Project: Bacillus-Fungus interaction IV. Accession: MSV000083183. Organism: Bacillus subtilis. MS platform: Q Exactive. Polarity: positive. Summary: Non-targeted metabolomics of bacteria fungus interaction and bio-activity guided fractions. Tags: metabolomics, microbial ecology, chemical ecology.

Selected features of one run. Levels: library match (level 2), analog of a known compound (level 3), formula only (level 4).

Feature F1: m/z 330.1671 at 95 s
86.0966 37 C5H12N+
116.0707 55 C5H10NO2+
120.0656 47 C4H10NO3+
141.1023 100 C7H13N2O+
144.0657 55 C6H10NO3+
169.0973 29 C8H13N2O2+
187.1078 27 C8H15N2O3+
211.1079 100 C10H15N2O3+
266.1505 33 C13H20N3O3+ loss of CH2O2 + H2O
312.1558 90 C14H22N3O5+ loss of H2O
Annotation?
C14H24N3O6+; most likely C14H23N3O6 as [M+H]+. No structure assigned.
Structure candidates for C14H23N3O6 [M+H]+, most likely first: 0.13 CC(C)CC1NC(=O)C(CC(=O)NC(C(=O)O)C(C)O)NC1=O (in silico); 0.87 not listed

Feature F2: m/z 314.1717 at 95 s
84.0809 4 C5H10N+
100.0394 4
127.0865 4 C6H11N2O+
152.0569 5
155.0819 4
169.1339 11 C9H17N2O+
173.0923 39 C7H13N2O3+
197.0923 20 C9H13N2O3+
215.1393 100 C10H19N2O3+ loss of C4H5NO2
268.1666 6 C13H22N3O3+ loss of CH2O2
Which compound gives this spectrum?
C14H24N3O5+; most likely C14H23N3O5 as [M+H]+. No structure assigned.
Structure candidates for C14H23N3O5 [M+H]+, most likely first: 0.15 CC(=O)NCC(=O)N1CCCC1C(=O)NC(C(=O)O)C(C)C (in silico); 0.85 not listed

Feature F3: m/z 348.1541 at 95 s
86.0966 3 C5H12N+
101.0712 3 C4H9N2O+
116.0707 15 C5H10NO2+
157.0974 12 C7H13N2O2+
205.1005 7
231.0743 12 C10H12N2NaO3+
235.1055 4 C10H16N2NaO3+
249.0848 45 C10H14N2NaO4+ loss of C5H9NO
251.1368 3 C11H20N2NaO3+ loss of C4H3NO2
348.1534 100 C15H23N3NaO5+ precursor
Which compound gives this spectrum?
C15H23N3NaO5+; most likely C15H23N3O5 as [M+Na]+. No structure assigned.
Structure candidates for C15H23N3O5 [M+Na]+, most likely first: 0.12 CC(C)C(NC(=O)C1CCCN1C(=O)C1CCC(=O)N1)C(=O)O (in silico); 0.88 not listed

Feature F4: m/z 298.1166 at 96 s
84.0810 14 C5H10N+
86.0965 3 C5H12N+
116.0707 46 C5H10NO2+
127.1230 11
155.1181 27 C8H15N2O+
183.1129 9 C9H15N2O2+
192.0325 4
253.1645 2
275.1176 4
298.1163 100 C14H17N3NaO3+ precursor
What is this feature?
Composition C14H17N3NaO3+; not identified further. Likely class: Carboxylic acids and derivatives. Another ion of the same compound would help confirm this.

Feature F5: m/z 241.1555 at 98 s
84.0810 13 C5H10N+
86.0965 9 C5H12N+
88.0398 4 C3H6NO2+
112.0762 4 C6H10NO+
128.0710 7 C6H10NO2+
134.0965 27 C9H12N+
144.1023 5 C7H14NO2+ loss of C5H7NO
195.1496 9 C11H19N2O+ loss of CH2O2
197.1282 16 C10H17N2O2+ loss of C2H4O
241.1553 100 C12H21N2O3+ precursor
Which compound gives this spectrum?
Composition C12H21N2O3+; not identified further.
Structure candidates for C12H20N2O3 [M+H]+, most likely first: 0.10 CCC(C)C(NC(=O)C1CCC=CN1)C(=O)O (in silico); 0.90 not listed

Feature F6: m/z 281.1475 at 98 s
84.0809 3 C5H10N+
86.0965 3 C5H12N+
110.0717 2
120.0811 5 C8H10N+
151.0845 10 C6H12N2NaO+
152.0685 15 C6H11NNaO2+
166.0859 3 C9H12NO2+
197.0900 21 C7H14N2NaO3+ loss of C5H8O
263.1364 3 C12H20N2NaO3+ loss of H2O
281.1478 100 C12H22N2NaO4+ precursor
What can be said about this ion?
Composition C12H22N2NaO4+; not identified further. Likely class: Carboxylic acids and derivatives.

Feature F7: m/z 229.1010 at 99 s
84.0445 1
86.0965 3
104.0528 1
116.0706 6 C5H10NO2+
125.0709 22 C6H9N2O+
153.0661 2
153.1022 11 C8H13N2O+ loss of C2H4OS
181.0971 100 C9H13N2O2+ loss of CH4S
229.1006 19 C10H17N2O2S+ precursor
Identity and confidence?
Composition C10H17N2O2S+; not identified further.

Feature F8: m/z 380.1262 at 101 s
84.0808 2 C5H10N+
116.0711 2 C5H10NO2+
120.0808 3 C8H10N+
221.1031 2
231.0746 23 C10H12N2NaO3+
237.0846 2 C9H14N2NaO4+
249.0844 44 C10H14N2NaO4+
281.1115 6 C11H18N2NaO5+ loss of C4H5NS
332.1227 2 C14H19N3NaO5+ loss of CH4S
380.1260 100 C15H23N3NaO5S+ precursor
What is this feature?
C15H23N3NaO5S+; most likely C15H23N3O5S as [M+Na]+. No structure assigned.
Structure candidates for C15H23N3O5S [M+Na]+, most likely first: 0.16 CSCCC(NC(=O)C1CCCN1C(=O)C1CCC(=O)N1)C(=O)O (in silico); 0.06 Mullinamide B, CSCCC1NC(=O)C2CCCN2C(=O)C(CCC(=O)O)NC1=O; 0.78 not listed

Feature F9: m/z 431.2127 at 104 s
86.0966 100 C5H12N+
116.0707 32 C5H10NO2+
129.1022 4 C6H13N2O+
157.0609 7 C6H9N2O3+
175.0716 6 C6H11N2O4+
203.0664 13 C7H11N2O5+
229.1548 9 C11H21N2O3+
285.0860 5
288.1548 4
316.1505 6 C13H22N3O6+
What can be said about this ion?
C18H31N4O8+; most likely C18H30N4O8 as [M+H]+. No structure assigned.
Structure candidates for C18H30N4O8 [M+H]+, most likely first: 0.05 CC(C)CC(NC(=O)C(CC(=O)O)NC(=O)C(N)CO)C(=O)N1CCCC1C(=O)O (in silico); 0.04 CC(C)CC(NC(=O)C(CO)NC(=O)C(N)CC(=O)O)C(=O)N1CCCC1C(=O)O (in silico); 0.04 CCC(C)C(NC(=O)C(CO)NC(=O)C(N)CC(=O)O)C(=O)N1CCCC1C(=O)O (in silico); 0.03 CCC(C)C(NC(=O)C(CC(=O)O)NC(=O)C(N)CO)C(=O)N1CCCC1C(=O)O (in silico); 0.84 not listed

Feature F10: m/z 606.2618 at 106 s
84.0445 29 C4H6NO+
102.0550 31 C4H8NO2+
140.0705 31 C7H10NO2+
203.1029 61 C8H15N2O4+
217.0818 67 C8H13N2O5+
231.0979 51 C9H15N2O5+
243.1338 34 C11H19N2O4+
245.0769 100 C9H13N2O6+
346.1252 58 C13H20N3O8+
475.1682 38 C18H27N4O11+
Annotation?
C24H40N5O13+; most likely C24H39N5O13 as [M+H]+. No structure assigned.

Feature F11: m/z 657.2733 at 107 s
91.9053 7
148.0610 6
157.0975 25 C7H13N2O2+
167.0819 7 C8H11N2O2+
185.0919 40 C8H13N2O3+
227.1029 24 C10H15N2O4+
235.0927 16 C8H15N2O6+
314.1349 11 C13H20N3O6+
332.1454 100 C13H22N3O7+
344.1812 22 C15H26N3O6+
Identity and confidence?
Composition C27H41N6O13+; not identified further. Likely class: Peptidomimetics.

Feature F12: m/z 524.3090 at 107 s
86.0965 2
98.0601 4
126.0550 6 C6H8NO2+
183.1493 12 C10H19N2O+
195.1129 5 C10H15N2O2+
211.1442 8 C11H19N2O2+
217.1186 52 C9H17N2O4+
296.1601 2
314.1713 100 C14H24N3O5+
524.3088 5 C25H42N5O7+ precursor
Best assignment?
C25H42N5O7+; most likely C25H41N5O7 as [M+H]+. No structure assigned. Likely class: Polypeptides.
Structure candidates for C25H41N5O7 [M+H]+, most likely first: 0.16 CCC(C)C(NC(=O)C1CCCN1)C(=O)N1CCCC1C(=O)N1CCCC1C(=O)NC(C(=O)O)C(C)O (in silico); 0.08 CC(C)CC(NC(=O)C1CCCN1)C(=O)N1CCCC1C(=O)N1CCCC1C(=O)NC(C(=O)O)C(C)O (in silico); 0.76 not listed

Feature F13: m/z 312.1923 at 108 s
86.0967 4
116.0707 33 C5H10NO2+
122.0967 4
139.1230 34 C8H15N2+
167.1181 19 C9H15N2O+
169.1337 100 C9H17N2O+
190.0539 4
195.1130 19 C10H15N2O2+
197.1286 51 C10H17N2O2+
312.1924 5 C15H26N3O4+ precursor
Best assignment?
Tentative composition C15H26N3O4+.

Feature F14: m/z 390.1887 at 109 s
84.0446 30 C4H6NO+
86.0966 47 C5H12N+
102.0550 100 C4H8NO2+
112.0394 27 C5H6NO2+
130.0500 43 C5H8NO3+
132.1020 22 C6H14NO2+
197.1285 42 C10H17N2O2+
199.0713 20 C8H11N2O4+
241.0817 29 C10H13N2O5+
243.1342 37 C11H19N2O4+
What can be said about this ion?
C16H28N3O8+; most likely C16H27N3O8 as [M+H]+. No structure assigned.

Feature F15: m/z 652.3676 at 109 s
86.0965 15 C5H12N+
181.0972 7 C9H13N2O2+
208.1082 29 C10H14N3O2+
217.1185 58 C9H17N2O4+
276.1707 15 C15H22N3O2+
314.1711 100 C14H24N3O5+
322.1763 15 C16H24N3O4+
339.2028 15
634.3558 21 C30H48N7O8+ loss of H2O
652.3668 16 C30H50N7O9+ precursor
What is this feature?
C30H50N7O9+; most likely C30H49N7O9 as [M+H]+. No structure assigned. Likely class: Polypeptides.
Structure candidates for C30H49N7O9 [M+H]+, most likely first: 0.16 CC(C)CC(NC(=O)C1CCCN1C(=O)C(N)CCC(N)=O)C(=O)N1CCCC1C(=O)N1CCCC1C(=O)NC(C(=O)O)C(C)O (in silico); 0.84 not listed

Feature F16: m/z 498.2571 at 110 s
86.0966 11 C5H12N+
127.0867 28 C6H11N2O+
155.0816 36 C7H11N2O2+
213.0869 1
213.1245 1
230.1139 2
231.0978 100 C9H15N2O5+
240.1703 4
268.1666 3
498.2580 3 C22H36N5O8+ precursor
What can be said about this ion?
Composition C22H36N5O8+; not identified further. Likely class: Polypeptides.

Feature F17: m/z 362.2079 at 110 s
85.0761 5 C4H9N2+
154.0864 4 C8H12NO2+
156.1500 3 C8H18N3+
170.0602 22 C11H8NO+
173.1074 9 C11H13N2+
191.1180 11 C11H15N2O+
256.1649 6 C12H22N3O3+
262.1919 4 C15H24N3O+
344.1990 6
362.2079 100 C19H28N3O4+ precursor
Best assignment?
Tentative composition C19H28N3O4+.

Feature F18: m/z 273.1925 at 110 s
112.0871 8 C5H10N3+
113.0710 5 C5H9N2O+
115.0867 11 C5H11N2O+
116.0707 14 C5H10NO2+
158.0925 33 C6H12N3O2+
175.1191 23 C6H15N4O2+ loss of C6H10O
213.1597 8 C11H21N2O2+ loss of CH4N2O
214.1439 21 C11H20NO3+ loss of CH5N3
256.1658 17 C12H22N3O3+ loss of NH3
273.1922 100 C12H25N4O3+ precursor
Identity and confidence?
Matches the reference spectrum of Arg-C6:0. Formula C12H24N4O3, ion [M+H]+, structure N(C(=O)CCCCC)C(CCCNC(=N)N)C(=O)O. A positional isomer or stereoisomer could give the same spectrum.

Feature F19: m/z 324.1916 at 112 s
84.0809 56 C5H10N+
128.0706 24 C6H10NO2+
153.1388 100 C9H17N2+
181.1336 73 C10H17N2O+
209.1286 88 C11H17N2O2+
211.0690 11
211.1078 6 C10H15N2O3+
227.0791 19
227.1394 7 C11H19N2O3+ loss of C5H7NO
324.1873 12
Annotation?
C16H26N3O4+; most likely C16H25N3O4 as [M+H]+. No structure assigned. Likely class: Carboxylic acids and derivatives.

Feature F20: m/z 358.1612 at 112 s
84.0446 12 C4H6NO+
86.0966 100 C5H12N+
116.0706 10 C5H10NO2+
132.1020 41 C6H14NO2+
139.0503 11 C6H7N2O2+
167.0451 9 C7H7N2O3+
181.0608 17 C8H9N2O3+
209.0559 51 C9H9N2O4+
226.1187 10 C10H16N3O3+
227.0666 43 C9H11N2O5+
What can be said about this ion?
C15H24N3O7+; most likely C15H23N3O7 as [M+H]+. No structure assigned.

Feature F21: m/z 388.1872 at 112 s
84.0809 14 C5H10N+
100.0757 5 C5H10NO+
128.0706 54 C6H10NO2+
136.0758 7 C8H10NO+
148.0757 95 C9H10NO+
217.1338 100 C13H17N2O+
245.1286 57 C14H17N2O2+
273.1235 56 C15H17N2O3+
291.1340 23 C15H19N2O4+ loss of C5H7NO
388.1866 14 C20H26N3O5+ precursor
Best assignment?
Tentative composition C20H26N3O5+. Likely class: Carboxylic acids and derivatives.

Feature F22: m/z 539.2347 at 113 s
102.0552 15 C4H8NO2+
136.0759 100 C8H10NO+
217.0826 20 C8H13N2O5+
243.1340 11 C11H19N2O4+
245.0771 26 C9H13N2O6+
262.0717 10 C13H12NO5+
279.0984 34 C13H15N2O5+
380.1470 15
408.1406 28 C18H22N3O8+
539.2343 13 C24H35N4O10+ precursor
Annotation?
C24H35N4O10+; most likely C24H34N4O10 as [M+H]+. No structure assigned. Likely class: Polypeptides.

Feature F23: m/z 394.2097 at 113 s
110.0714 100 C5H8N3+
211.1078 7 C10H15N2O3+
233.1403 7 C12H17N4O+
251.1504 17 C12H19N4O2+
261.1343 15 C13H17N4O2+
279.1458 38 C13H19N4O3+
281.0947 6
297.1567 6 C13H21N4O4+ loss of C5H7NO
376.1987 16 C18H26N5O4+ loss of H2O
394.2109 24 C18H28N5O5+ precursor
What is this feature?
C18H28N5O5+; most likely C18H27N5O5 as [M+H]+. No structure assigned.
Structure candidates for C18H27N5O5 [M+H]+, most likely first: 0.09 CC(C)CC(NC=O)C(=O)NC(Cc1cnc[nH]1)C(=O)N1CCCC1C(=O)O (in silico); 0.07 CCC(C)C(NC=O)C(=O)NC(Cc1cnc[nH]1)C(=O)N1CCCC1C(=O)O (in silico); 0.84 not listed

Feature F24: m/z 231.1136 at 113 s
83.0606 30 C4H7N2+
103.0544 10 C8H7+
107.0493 7 C7H7O+
131.0494 12 C9H7O+
158.0966 31 C11H12N+ loss of C2H3NO2
168.0804 6 C12H10N+ loss of CH5NO2
181.0971 7 C9H13N2O2+ loss of C4H2
188.0708 10 C11H10NO2+ loss of C2H5N
214.0862 10 C13H12NO2+ loss of NH3
231.1132 100 C13H15N2O2+ precursor
Annotation?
Composition C13H15N2O2+; not identified further.

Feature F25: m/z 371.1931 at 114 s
84.0446 100 C4H6NO+
86.0966 45 C5H12N+
129.0660 100 C5H9N2O2+
132.1020 37 C6H14NO2+
195.0767 19 C9H11N2O3+
197.1285 20 C10H17N2O2+
212.1033 30 C9H14N3O3+
223.0718 11 C10H11N2O4+
240.0982 71 C10H14N3O4+
243.1344 25 C11H19N2O4+
What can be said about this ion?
C16H27N4O6+; most likely C16H26N4O6 as [M+H]+. No structure assigned.
Structure candidates for C16H26N4O6 [M+H]+, most likely first: 0.09 CC(C)CC(NC(=O)C(CCC(N)=O)NC(=O)C1CCC(=O)N1)C(=O)O (in silico); 0.03 CCC(C)C(NC(=O)C(CCC(N)=O)NC(=O)C1CCC(=O)N1)C(=O)O (in silico); 0.88 not listed

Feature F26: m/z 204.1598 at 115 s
84.0810 5 C5H10N+
90.0915 86 C4H12NO+
98.0601 23 C5H8NO+
114.0913 5 C6H12NO+ loss of C4H10O2
126.0916 12 C7H12NO+ loss of C3H10O2
139.9821 5
144.1021 5 C7H14NO2+ loss of C3H8O
168.1383 9 C10H18NO+ loss of 2 H2O
186.1491 100 C10H20NO2+ loss of H2O
204.1597 88 C10H22NO3+ precursor
Which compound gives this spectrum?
C10H22NO3+; most likely C10H21NO3 as [M+H]+. No structure assigned.
Structure candidates for C10H21NO3 [M+H]+, most likely first: 0.06 6-hydroxy-N-(4-hydroxybutyl)hexanamide, O=C(CCCCCO)NCCCCO; 0.05 CCCC(O)CC(=O)NCCCCO (in silico); 0.89 not listed

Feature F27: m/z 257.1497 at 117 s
84.0809 4
86.0965 4
114.0915 14 C6H12NO+
116.0707 100 C5H10NO2+
121.0649 10 C8H9O+
129.1026 2
137.1075 3
140.0707 26 C7H10NO2+
142.0864 4 C7H12NO2+
144.1021 15 C7H14NO2+
What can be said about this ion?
C12H21N2O4+; most likely C12H20N2O4 as [M+H]+. No structure assigned. Likely class: Carboxylic acids and derivatives.

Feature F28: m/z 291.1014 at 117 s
86.0967 2
86.9900 2
100.0216 16 C4H6NS+
105.0005 5 C3H5O2S+
132.0117 3
132.0845 3
141.1024 2
146.0272 100 C5H8NO2S+
245.0957 12 C10H17N2O3S+ loss of CH2O2
291.1015 13 C11H19N2O5S+ precursor
Which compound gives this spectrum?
C11H19N2O5S+; most likely C11H18N2O5S as [M+H]+. No structure assigned. Likely class: Carboxylic acids and derivatives.
Structure candidates for C11H18N2O5S [M+H]+, most likely first: 0.09 CC(C)C(NC(=O)C1CSCC(C(=O)O)N1)C(=O)O (in silico); 0.08 CC(C)C(NC(=O)C1(C)NC(C(=O)O)CS1)C(=O)O (in silico); 0.83 not listed

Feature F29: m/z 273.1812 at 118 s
84.0810 29 C5H10N+
107.0493 4 C7H7O+
120.0808 4 C8H10N+
121.0844 3
126.0914 100 C7H12NO+
143.1180 5 C7H15N2O+
167.0900 4
189.1235 27 C8H17N2O3+ loss of C5H8O
255.1703 6 C13H23N2O3+ loss of H2O
273.1813 5 C13H25N2O4+ precursor
Identity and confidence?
C13H25N2O4+; most likely C13H24N2O4 as [M+H]+. No structure assigned.
Structure candidates for C13H24N2O4 [M+H]+, most likely first: 0.15 CCCCC(=O)NC(CCCCNC(C)=O)C(=O)O (in silico); 0.10 2-acetamido-6-(pentanoylamino)hexanoic acid, CCCCC(=O)NCCCCC(NC(C)=O)C(=O)O; 0.03 CC(=O)NCCCCC(NC(=O)CC(C)C)C(=O)O (in silico); 0.72 not listed

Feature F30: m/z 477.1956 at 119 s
152.0328 1
231.0743 19 C10H12N2NaO3+
249.0848 13 C10H14N2NaO4+
332.1217 7 C14H19N3NaO5+
360.1169 8 C15H19N3NaO6+
364.1482 3
378.1276 89 C15H21N3NaO7+ loss of C5H9NO
477.1951 100 C20H30N4NaO8+ precursor
Identity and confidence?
C20H30N4NaO8+; most likely C20H30N4O8 as [M+Na]+. No structure assigned.
Structure candidates for C20H30N4O8 [M+Na]+, most likely first: 0.15 CC(C)C(NC(=O)C(CCC(=O)O)NC(=O)C1CCCN1C(=O)C1CCC(=O)N1)C(=O)O (in silico); 0.85 not listed

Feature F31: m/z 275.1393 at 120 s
84.0811 5 C5H10N+
86.0967 8 C5H12N+
116.0707 8 C5H10NO2+
126.0913 4 C7H12NO+
127.0948 3
132.0809 15 C9H10N+
132.1017 6 C6H14NO2+
170.1174 3 C9H16NO2+
178.0863 10 C10H12NO2+ loss of C5H7NO
275.1391 100 C15H19N2O3+ precursor
Annotation?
Composition C15H19N2O3+; not identified further.

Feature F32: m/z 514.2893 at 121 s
127.0869 17 C6H11N2O+
155.0817 68 C7H11N2O2+
169.1337 34 C9H17N2O+
187.0715 27 C7H11N2O4+
197.1287 41 C10H17N2O2+
243.1341 35 C11H19N2O4+
284.1244 78 C12H18N3O5+
383.1937 36 C17H27N4O6+
415.2191 86 C18H31N4O7+ loss of C5H9NO
514.2878 100 C23H40N5O8+ precursor
What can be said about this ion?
C23H40N5O8+; most likely C23H39N5O8 as [M+H]+. No structure assigned.

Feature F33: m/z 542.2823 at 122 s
157.0974 100 C7H13N2O2+
185.0922 51 C8H13N2O3+
199.1078 19 C9H15N2O3+
227.1029 28 C10H15N2O4+
243.1343 10 C11H19N2O4+
282.1454 9 C13H20N3O4+
358.1975 32 C16H28N3O6+
411.1873 10 C18H27N4O7+
455.2504 20 C21H35N4O7+ loss of C3H5NO2
542.2825 25 C24H40N5O9+ precursor
Identity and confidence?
C24H40N5O9+; most likely C24H39N5O9 as [M+H]+. No structure assigned. Likely class: Polypeptides.
Structure candidates for C24H39N5O9 [M+H]+, most likely first: 0.12 CC(C)CC(NC(=O)C(CCC(=O)O)NC(=O)C1CCCN1C(=O)C1CCCN1C(=O)C(N)CO)C(=O)O (in silico); 0.08 CCC(C)C(NC(=O)C(CCC(=O)O)NC(=O)C1CCCN1C(=O)C1CCCN1C(=O)C(N)CO)C(=O)O (in silico); 0.80 not listed

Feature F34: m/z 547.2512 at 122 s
130.0651 33 C9H8N+
133.0609 40 C4H9N2O3+
159.0919 100 C10H11N2+
170.0603 75 C11H8NO+
244.0936 42 C9H14N3O5+
285.0873 48 C15H13N2O4+
302.1139 50 C15H16N3O4+
413.1460 38 C20H21N4O6+
430.1731 34 C20H24N5O6+
547.2481 33 C25H35N6O8+ precursor
Annotation?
C25H35N6O8+; most likely C25H34N6O8 as [M+H]+. No structure assigned. Likely class: Polypeptides.
Structure candidates for C25H34N6O8 [M+H]+, most likely first: 0.22 CC(C)C(NC(=O)C(CCC(N)=O)NC(=O)C(CC(=O)O)NC(=O)C(N)Cc1c[nH]c2ccccc12)C(=O)O (in silico); 0.78 not listed

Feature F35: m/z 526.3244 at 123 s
86.0966 84 C5H12N+
116.0708 72 C5H10NO2+
169.1337 68 C9H17N2O+
183.1496 90 C10H19N2O+
197.1286 99 C10H17N2O2+
211.1443 81 C11H19N2O2+
217.1187 100 C9H17N2O4+
312.1918 87 C15H26N3O4+
411.2610 95 C20H35N4O5+
526.3257 85 C25H44N5O7+ precursor
Identity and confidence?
C25H44N5O7+; most likely C25H43N5O7 as [M+H]+. No structure assigned. Likely class: Polypeptides.

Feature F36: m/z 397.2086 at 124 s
84.0446 6 C4H6NO+
127.0867 4
141.0660 5 C6H9N2O2+
169.0609 11 C7H9N2O3+
183.0766 13 C8H11N2O3+
183.1493 61 C10H19N2O+
229.1550 100 C11H21N2O3+
238.1188 8 C11H16N3O3+
266.1138 66 C12H16N3O4+
351.2030 70 C17H27N4O4+ loss of CH2O2
Best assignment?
C18H29N4O6+; most likely C18H28N4O6 as [M+H]+. No structure assigned.
Structure candidates for C18H28N4O6 [M+H]+, most likely first: 0.18 CCC(C)C(NC(=O)C1CCCN1C(=O)CNC(=O)C1CCC(=O)N1)C(=O)O (in silico); 0.05 CC(C)CC(NC(=O)C1CCCN1C(=O)CNC(=O)C1CCC(=O)N1)C(=O)O (in silico); 0.77 not listed

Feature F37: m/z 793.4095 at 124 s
115.0866 3
183.0766 5 C8H11N2O3+
183.1493 32 C10H19N2O+
215.1398 2
229.1550 73 C11H21N2O3+
238.1192 3
266.1137 49 C12H16N3O4+
351.2030 100
379.1984 19
397.2078 37
Which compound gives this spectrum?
Composition C36H57N8O12+; not identified further. Likely class: Polypeptides.
Structure candidates for C18H28N4O6 [2M+H]+, most likely first: 0.19 CCC(C)C(NC(=O)C1CCCN1C(=O)CNC(=O)C1CCC(=O)N1)C(=O)O (in silico); 0.03 CC(C)CC(NC(=O)C1CCCN1C(=O)CNC(=O)C1CCC(=O)N1)C(=O)O (in silico); 0.78 not listed

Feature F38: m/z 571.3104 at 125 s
86.0968 4 C5H12N+
116.0708 3
133.0610 7 C4H9N2O3+
197.1287 5 C10H17N2O2+
213.0872 10 C9H13N2O4+
215.1391 19 C10H19N2O3+
225.1239 3
230.1139 100 C9H16N3O4+
243.1343 9 C11H19N2O4+
329.1810 5
What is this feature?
C25H43N6O9+; most likely C25H42N6O9 as [M+H]+. No structure assigned. Likely class: Polypeptides.
Structure candidates for C25H42N6O9 [M+H]+, most likely first: 0.49 CCC(C)C(NC(=O)C(N)CCC(=O)O)C(=O)NC(C(=O)N1CCCC1C(=O)NC(CC(N)=O)C(=O)O)C(C)C; 0.51 not listed
